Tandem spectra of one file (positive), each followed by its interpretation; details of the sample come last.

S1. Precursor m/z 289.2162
56.050	69
71.049	98	C4H7O+
74.059	21
89.059	19
95.083	19
97.065	17	C6H9O+ loss of C13H20O
106.073	41
107.086	15	C8H11+ loss of C11H18O2
109.099	29
111.045	40
122.080	17
127.110	8
139.111	14
175.152	9
189.164	20	C14H21+ loss of C5H8O2
191.163	34
195.138	27	C12H19O2+ loss of C7H10
242.249	11
253.196	33	C19H25+ loss of 2 H2O
261.223	100	C18H29O+ loss of CO
262.224	20
273.214	13
Composition C19H29O2+; not identified further. Elutes at 3.2 min.

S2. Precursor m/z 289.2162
55.017	34	C3H3O+
55.054	29	C4H7+
56.051	26
57.070	74	C4H9+
59.049	12	C3H7O+
69.070	100	C5H9+
70.074	27
71.069	35
84.959	35
88.077	27
91.054	18	C7H7+ loss of C12H22O2
92.058	42
97.065	35	C6H9O+ loss of C13H20O
105.070	50	C8H9+ loss of C11H20O2
133.099	12
135.119	18
156.884	12
159.117	62	C12H15+ loss of C7H14O2
171.117	24	C13H15+ loss of C6H14O2
216.002	31
219.840	62
227.143	37	C16H19O+ loss of C3H10O
Composition C19H29O2+; not identified further. Elutes at 3.3 min.

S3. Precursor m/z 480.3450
55.053	4
57.032	9
59.072	6
60.081	28	C3H10N+
67.052	6
71.048	7
71.073	6
86.096	76	C5H12N+
87.100	8
104.107	100	C5H14NO+
105.111	5
109.102	4
119.085	7	C9H11+
125.000	62	C2H6O4P+
156.138	4	C9H18NO+
166.063	19	C5H13NO3P+
181.025	11	C5H10O5P+
184.072	36
185.039	4
300.805	4
306.154	5
C24H51NO6P+; most likely C24H50NO6P as [M+H]+. No structure assigned. Elutes at 3.3 min.

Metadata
Organism: Tunicata
Mass spectrometer: 6545 Q-TOF LC/MS
Preparation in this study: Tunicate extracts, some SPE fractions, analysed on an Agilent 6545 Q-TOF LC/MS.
Material: tunicate
Method: Agilent 6545 Q-TOF LC/MS
Dataset: South African Tunicate 2018 collection in Algoa Bay
Repository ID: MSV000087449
